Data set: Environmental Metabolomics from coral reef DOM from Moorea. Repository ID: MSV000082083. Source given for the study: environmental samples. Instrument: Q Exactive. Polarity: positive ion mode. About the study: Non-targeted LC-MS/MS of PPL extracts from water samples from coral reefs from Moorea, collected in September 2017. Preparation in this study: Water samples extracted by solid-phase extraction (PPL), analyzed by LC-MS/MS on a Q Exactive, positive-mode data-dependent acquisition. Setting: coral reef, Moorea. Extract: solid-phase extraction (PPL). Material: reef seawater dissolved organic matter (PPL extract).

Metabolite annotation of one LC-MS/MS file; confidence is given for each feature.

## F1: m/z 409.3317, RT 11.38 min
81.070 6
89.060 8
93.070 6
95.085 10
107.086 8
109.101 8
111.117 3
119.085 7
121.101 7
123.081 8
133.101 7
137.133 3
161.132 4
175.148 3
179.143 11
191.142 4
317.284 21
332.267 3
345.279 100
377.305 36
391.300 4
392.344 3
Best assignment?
Likely formula C25H44O4 ([M+H]+, ion C25H45O4+). Estimated probability 0.95.
Assigned peaks: m/z 81.070 C6H9+; m/z 93.070 C7H9+; m/z 95.085 C7H11+; m/z 107.086 C8H11+; m/z 109.101 C8H13+; m/z 119.085 C9H11+; m/z 121.101 C9H13+; m/z 123.081 C8H11O+; m/z 133.101 C10H13+; m/z 179.143 C12H19O+; m/z 317.284 C22H37O+ (C3H8O3 lost); m/z 345.279 C23H37O2+ (C2H8O2 lost); m/z 377.305 C24H41O3+ (CH4O lost)

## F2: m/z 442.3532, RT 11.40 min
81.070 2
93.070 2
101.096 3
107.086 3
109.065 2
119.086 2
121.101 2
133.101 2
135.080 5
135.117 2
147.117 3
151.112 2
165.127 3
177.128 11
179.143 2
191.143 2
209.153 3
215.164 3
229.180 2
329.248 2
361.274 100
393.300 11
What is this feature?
Composition C25H48NO5+; not identified further. Estimated probability 0.96.
Assigned peaks: m/z 135.080 C9H11O+; m/z 177.128 C12H17O+; m/z 361.274 C23H37O3+ (C2H11NO2 lost); m/z 393.300 C24H41O4+ (CH7NO lost)

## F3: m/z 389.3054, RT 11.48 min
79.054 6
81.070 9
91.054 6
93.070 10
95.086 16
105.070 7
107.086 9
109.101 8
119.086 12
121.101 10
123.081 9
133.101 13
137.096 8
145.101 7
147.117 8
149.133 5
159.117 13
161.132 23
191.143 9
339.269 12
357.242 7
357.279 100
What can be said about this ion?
Level 3: related to the [M+H-H2O]+ ion of Deoxycholic acid, CC(CCC(=O)O)C1CCC2C3CCC4CC(O)CCC4(C)C3CC(O)C12C, with +CH2 (+14.0157 Da). That gives C25H41O3+. Treat the relationship as a lead only.
Assigned peaks: m/z 79.054 C6H7+; m/z 81.070 C6H9+; m/z 91.054 C7H7+; m/z 93.070 C7H9+; m/z 95.086 C7H11+; m/z 105.070 C8H9+; m/z 107.086 C8H11+; m/z 109.101 C8H13+; m/z 119.086 C9H11+; m/z 121.101 C9H13+; m/z 133.101 C10H13+; m/z 145.101 C11H13+; m/z 147.117 C11H15+; m/z 149.133 C11H17+; m/z 159.117 C12H15+; m/z 161.132 C12H17+; m/z 339.269 C24H35O+ (CH6O2 lost); m/z 357.279 C24H37O2+ (CH4O lost)

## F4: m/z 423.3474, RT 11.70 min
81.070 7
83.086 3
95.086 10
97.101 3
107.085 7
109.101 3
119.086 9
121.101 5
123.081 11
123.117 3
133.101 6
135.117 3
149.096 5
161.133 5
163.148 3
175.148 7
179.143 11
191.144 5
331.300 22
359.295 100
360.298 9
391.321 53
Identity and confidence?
Composition C26H47O4+; not identified further. Estimated probability 0.99.
Assigned peaks: m/z 81.070 C6H9+; m/z 95.086 C7H11+; m/z 107.085 C8H11+; m/z 119.086 C9H11+; m/z 121.101 C9H13+; m/z 123.081 C8H11O+; m/z 133.101 C10H13+; m/z 149.096 C10H13O+; m/z 161.133 C12H17+; m/z 175.148 C13H19+; m/z 179.143 C12H19O+; m/z 191.144 C13H19O+; m/z 331.300 C23H39O+ (C3H8O3 lost); m/z 359.295 C24H39O2+ (C2H8O2 lost); m/z 391.321 C25H43O3+ (CH4O lost)

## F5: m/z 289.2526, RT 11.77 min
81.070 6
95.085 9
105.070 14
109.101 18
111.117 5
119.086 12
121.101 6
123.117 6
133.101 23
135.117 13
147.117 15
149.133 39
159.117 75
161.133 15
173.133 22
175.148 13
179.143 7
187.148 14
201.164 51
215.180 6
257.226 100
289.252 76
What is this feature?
Composition C20H33O+; not identified further. Estimated probability 1.00.
Assigned peaks: m/z 81.070 C6H9+; m/z 95.085 C7H11+ (C13H22O lost); m/z 105.070 C8H9+ (C12H24O lost); m/z 109.101 C8H13+ (C12H20O lost); m/z 111.117 C8H15+ (C12H18O lost); m/z 119.086 C9H11+ (C11H22O lost); m/z 121.101 C9H13+ (C11H20O lost); m/z 123.117 C9H15+ (C11H18O lost); m/z 133.101 C10H13+ (C10H20O lost); m/z 135.117 C10H15+ (C10H18O lost); m/z 147.117 C11H15+ (C9H18O lost); m/z 149.133 C11H17+ (C9H16O lost); m/z 159.117 C12H15+ (C8H18O lost); m/z 161.133 C12H17+ (C8H16O lost); m/z 173.133 C13H17+ (C7H16O lost); m/z 175.148 C13H19+ (C7H14O lost); m/z 179.143 C12H19O+ (C8H14 lost); m/z 187.148 C14H19+ (C6H14O lost); m/z 201.164 C15H21+ (C5H12O lost); m/z 215.180 C16H23+ (C4H10O lost); m/z 257.226 C19H29+ (CH4O lost); m/z 289.252 C20H33O+ (precursor)

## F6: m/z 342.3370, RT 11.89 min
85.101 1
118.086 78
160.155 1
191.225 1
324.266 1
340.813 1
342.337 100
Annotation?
Composition C21H44NO2+; not identified further. Estimated probability 0.99.
Assigned peaks: m/z 118.086 C5H12NO2+; m/z 342.337 C21H44NO2+ (precursor)
Ranked candidates for C21H44NO2 [M]+: (2-hexadecoxy-2-oxoethyl)-trimethylazanium, CCCCCCCCCCCCCCCCOC(=O)C[N+](C)(C)C: 18%; something else: 82%

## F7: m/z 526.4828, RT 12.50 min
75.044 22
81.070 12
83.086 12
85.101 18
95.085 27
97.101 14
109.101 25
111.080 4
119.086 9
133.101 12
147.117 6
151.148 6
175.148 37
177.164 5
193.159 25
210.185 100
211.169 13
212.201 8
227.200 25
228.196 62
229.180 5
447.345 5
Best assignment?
Ion formula probably C32H64NO4+. Estimated probability 0.80.
Assigned peaks: m/z 75.044 C3H7O2+; m/z 81.070 C6H9+; m/z 83.086 C6H11+; m/z 85.101 C6H13+; m/z 95.085 C7H11+; m/z 97.101 C7H13+; m/z 109.101 C8H13+; m/z 111.080 C7H11O+; m/z 119.086 C9H11+; m/z 133.101 C10H13+; m/z 147.117 C11H15+; m/z 151.148 C11H19+; m/z 175.148 C13H19+; m/z 177.164 C13H21+; m/z 193.159 C13H21O+; m/z 210.185 C13H24NO+; m/z 211.169 C13H23O2+; m/z 212.201 C13H26NO+; m/z 227.200 C14H27O2+; m/z 228.196 C13H26NO2+; m/z 229.180 C13H25O3+
